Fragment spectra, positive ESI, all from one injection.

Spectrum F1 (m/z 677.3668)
High (> 40 %): [155.081 [C7H11N2O2+],183.149,677.365 [C36H49N6O7+ precursor]]
Mid (10–40 %): [70.065 [C4H8N+],120.081,127.086 [C6H11N2O+],211.144 [C11H19N2O2+],217.133 [C13H17N2O+],279.170 [C15H23N2O3+],284.139 [C16H18N3O2+],376.223 [C20H30N3O4+]]
Low (≤ 10 %): [86.096 [C5H12N+],156.084,184.152,229.154 [C11H21N2O3+],245.128 [C14H17N2O2+],274.155 [C15H20N3O2+],302.149 [C16H20N3O3+],371.209,377.226,399.203 [C21H27N4O4+],512.286 [C27H38N5O5+]]
Interpretation: Likely formula C36H48N6O7 ([M+H]+, ion C36H49N6O7+). Class: Polypeptides. Estimated probability 0.92. It comes off at 6.6 min.
Candidates for C36H48N6O7 [M+H]+, with the chance of each: CC(C)CC(NC(=O)C1CCCN1C(=O)C(Cc1ccccc1)NC(=O)C1CCCN1C(=O)CN)C(=O)NC(Cc1ccccc1)C(=O)O (in silico) (0.11); CCC(C)C(NC(=O)C1CCCN1C(=O)C(Cc1ccccc1)NC(=O)C1CCCN1C(=O)CN)C(=O)NC(Cc1ccccc1)C(=O)O (in silico) (0.05); not listed (0.84)

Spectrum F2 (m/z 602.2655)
High (> 40 %): [70.065 [C4H8N+],116.070 [C5H10NO2+],217.134 [C13H17N2O+],360.192 [C19H26N3O4+],487.200 [C24H31N4O5S+],602.263 [C29H40N5O7S+ precursor]]
Mid (10–40 %): [86.097 [C5H12N+],167.081 [C8H11N2O2+],218.137,229.154 [C11H21N2O3+],230.113 [C9H16N3O4+],245.129 [C14H17N2O2+],263.139 [C14H19N2O3+],340.134,361.196,459.206 [C23H31N4O4S+],488.202]
Low (≤ 10 %): [120.081,183.149,215.086 [C17H11+],257.095,264.142]
Interpretation: Likely formula C29H39N5O7S ([M+H]+, ion C29H40N5O7S+). Class: Polypeptides. Estimated probability 0.98. It comes off at 6.4 min.
Candidates for C29H39N5O7S [M+H]+, with the chance of each: CSCCC(NC(=O)C1CCC(=O)N1)C(=O)N1CCCC1C(=O)NC(Cc1ccccc1)C(=O)N1CCCC1C(=O)O (in silico) (0.17); not listed (0.83)

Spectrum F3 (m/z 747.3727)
High (> 40 %): [233.129 [C13H17N2O2+],376.187 [C19H26N3O5+]]
Mid (10–40 %): [70.065 [C4H8N+],86.096 [C5H12N+],116.071 [C5H10NO2+],234.132,261.123 [C14H17N2O3+],279.134 [C14H19N2O4+],632.307 [C34H42N5O7+],633.311,747.371 [C39H51N6O9+ precursor]]
Low (≤ 10 %): [136.076 [C8H10NO+],262.127,377.190,469.245 [C25H33N4O5+],604.313 [C33H42N5O6+]]
Interpretation: Likely formula C39H50N6O9 ([M+H]+, ion C39H51N6O9+). Class: Polypeptides. Estimated probability 0.99. It comes off at 6.9 min.
Candidates for C39H50N6O9 [M+H]+, with the chance of each: CC(C)CC(NC(=O)C(Cc1ccccc1)NC(=O)C1CCC(=O)N1)C(=O)N1CCCC1C(=O)NC(Cc1ccc(O)cc1)C(=O)N1CCCC1C(=O)O (in silico) (0.16); not listed (0.84)

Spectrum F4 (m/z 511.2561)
High (> 40 %): [227.118 [C14H15N2O+],255.113 [C15H15N2O2+],283.108 [C16H15N2O3+]]
Mid (10–40 %): [70.065 [C4H8N+],130.065 [C9H8N+],228.121,229.155 [C11H21N2O3+],256.116,380.160 [C21H22N3O4+]]
Low (≤ 10 %): [284.111]
Interpretation: Likely formula C27H34N4O6 ([M+H]+, ion C27H35N4O6+). Estimated probability 0.97. It comes off at 7.1 min.

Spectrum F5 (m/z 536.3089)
High (> 40 %): [229.155 [C11H21N2O3+],326.208 [C16H28N3O4+]]
Mid (10–40 %): [70.065 [C4H8N+],327.211]
Low (≤ 10 %): [183.113 [C9H15N2O2+],230.159,272.971,407.076]
Interpretation: Likely formula C26H41N5O7 ([M+H]+, ion C26H42N5O7+). Class: Polypeptides. Estimated probability 0.98. It comes off at 6.3 min.
Candidates for C26H41N5O7 [M+H]+, with the chance of each: CC(C)CC(NC(=O)C1CCCN1C(=O)C1CCCN1C(=O)C(NC(=O)C1CCC(=O)N1)C(C)C)C(=O)O (in silico) (0.08); CCC(C)C(NC(=O)C1CCCN1C(=O)C1CCCN1C(=O)C(NC(=O)C1CCC(=O)N1)C(C)C)C(=O)O (in silico) (0.05); not listed (0.87)

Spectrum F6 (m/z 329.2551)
High (> 40 %): [329.255 [C16H33N4O3+ precursor]]
Mid (10–40 %): [70.065 [C4H8N+],116.071 [C5H10NO2+],158.092 [C6H12N3O2+ (piece *C(CCCN=C(N)N)C(=O)O)],175.119 [C6H15N4O2+ (piece *NC(CCCN=C(N)N)C(=O)O)]]
Low (≤ 10 %): [71.085 [C5H11+ (piece *CCCCC)],72.081 [C4H10N+],81.070 [C6H9+],85.101 [C6H13+ (piece *CCCCCC)],95.086 [C7H11+],97.076 [C5H9N2+],112.087 [C5H10N3+],113.071 [C5H9N2O+],114.102 [C5H12N3+],115.087 [C5H11N2O+],130.098 [C5H12N3O+],155.143 [C10H19O+ (piece *C(=O)CCCCCCCCC)],159.095,172.170 [C10H22NO+ (piece *NC(=O)CCCCCCCCC)],226.217 [C14H28NO+],270.206 [C15H28NO3+ (piece *CCCC(NC(=O)CCCCCCCCC)C(=O)O)],312.229 [C16H30N3O3+ (NH3 lost)]]
Interpretation: Neutral formula C16H32N4O3 ([M+H]+); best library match C10:0 N-Acyl Arginine, SMILES CCCCCCCCCC(=O)NC(CCCN=C(N)N)C(=O)O. It comes off at 7.0 min.

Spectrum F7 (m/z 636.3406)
High (> 40 %): [70.065 [C4H8N+],233.128 [C13H17N2O2+],376.186 [C19H26N3O5+],636.337 [C34H46N5O7+ precursor]]
Mid (10–40 %): [86.096 [C5H12N+],116.070 [C5H10NO2+],120.081,136.076 [C8H10NO+],233.164 [C14H21N2O+],234.131,261.123 [C14H17N2O3+],279.133,377.187]
Low (≤ 10 %): [183.149,211.144 [C11H19N2O2+],229.156,244.128 [C10H18N3O4+],261.159 [C15H21N2O2+],521.275 [C29H37N4O5+]]
Interpretation: Likely formula C34H45N5O7 ([M+H]+, ion C34H46N5O7+). Estimated probability 0.98. It comes off at 6.2 min.
Candidates for C34H45N5O7 [M+H]+, with the chance of each: CCC(C)C(NC(=O)C(N)Cc1ccccc1)C(=O)N1CCCC1C(=O)NC(Cc1ccc(O)cc1)C(=O)N1CCCC1C(=O)O (in silico) (0.07); CC(C)CC(NC(=O)C(N)Cc1ccccc1)C(=O)N1CCCC1C(=O)NC(Cc1ccc(O)cc1)C(=O)N1CCCC1C(=O)O (in silico) (0.03); not listed (0.90)

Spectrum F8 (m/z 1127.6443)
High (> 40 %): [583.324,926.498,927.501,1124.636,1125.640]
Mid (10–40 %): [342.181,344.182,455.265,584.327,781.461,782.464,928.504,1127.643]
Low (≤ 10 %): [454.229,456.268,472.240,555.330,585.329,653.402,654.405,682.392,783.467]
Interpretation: Not annotated. It comes off at 6.2 min.

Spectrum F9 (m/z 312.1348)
High (> 40 %): [295.108 [C17H15N2O3+ (NH3 lost)],312.135 [C17H18N3O3+ precursor]]
Mid (10–40 %): [156.081 [C11H10N+],194.097]
Low (≤ 10 %): [108.045 [C6H6NO+],129.070 [C10H9+],130.065 [C9H8N+],146.060 [C9H8NO+],157.085,168.082,180.082,188.071 [C11H10NO2+],195.095,221.107 [C15H13N2+ (C2H5NO3 lost)],222.091 [C15H12NO+ (C2H6N2O2 lost)],223.091,241.098 [C14H13N2O2+ (C3H5NO lost)],296.113]
Interpretation: Composition C17H18N3O3+; not identified further. Estimated probability 0.99. It comes off at 6.5 min.

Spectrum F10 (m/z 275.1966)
High (> 40 %): [86.060 [C4H8NO+],114.055 [C5H8NO2+],131.081 [C5H11N2O2+],149.092 [C5H13N2O3+],275.196 [C13H27N2O4+ precursor]]
Mid (10–40 %): [70.065 [C4H8N+],85.076 [C4H9N2+],116.071 [C5H10NO2+]]
Low (≤ 10 %): [127.111 [C8H15O+],132.066 [C5H10NO3+],132.084,257.186 [C13H25N2O3+ (H2O lost)]]
Interpretation: Composition C13H27N2O4+; not identified further. Class: Carboxylic acids and derivatives. Estimated probability 1.00. It comes off at 5.6 min.

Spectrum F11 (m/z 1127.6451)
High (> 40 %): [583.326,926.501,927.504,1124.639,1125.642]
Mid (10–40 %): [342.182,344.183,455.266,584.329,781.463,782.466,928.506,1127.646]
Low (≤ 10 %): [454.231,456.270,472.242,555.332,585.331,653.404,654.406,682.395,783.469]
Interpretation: Unassigned. It comes off at 6.3 min.

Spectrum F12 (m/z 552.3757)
High (> 40 %): [70.065 [C4H8N+],183.149,229.155 [C11H21N2O3+],230.113 [C9H16N3O4+],552.376 [C28H50N5O6+ precursor]]
Mid (10–40 %): [86.096 [C5H12N+],116.070 [C5H10NO2+],136.076 [C8H10NO+],155.081 [C7H11N2O2+],211.144 [C11H19N2O2+],217.134 [C13H17N2O+],231.116,235.144 [C13H19N2O2+],324.229 [C17H30N3O3+]]
Low (≤ 10 %): [120.081,184.152,213.087 [C9H13N2O4+],230.157,245.129 [C14H17N2O2+],263.139 [C14H19N2O3+],337.223 [C17H29N4O3+],376.187]
Interpretation: Likely formula C28H49N5O6 ([M+H]+, ion C28H50N5O6+). Class: Carboxylic acids and derivatives. Estimated probability 0.94. It comes off at 5.6 min.
Candidates for C28H49N5O6 [M+H]+, with the chance of each: CC(C)CC(N)C(=O)N1CCCC1C(=O)NC(CC(C)C)C(=O)N1CCCC1C(=O)NC(CC(C)C)C(=O)O (0.23); CCC(C)C(N)C(=O)N1CCCC1C(=O)NC(C(=O)N1CCCC1C(=O)NC(C(=O)O)C(C)CC)C(C)CC (in silico) (0.08); not listed (0.69)

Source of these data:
Sample origin: Burkholderia
Instrument: impact
Genotype: hmgA variant
Extract: solid-phase extraction
Strain: Burkholderia cenocepacia K56-2
Medium: LB
Study: Burkholderia trimethoprim LB
MassIVE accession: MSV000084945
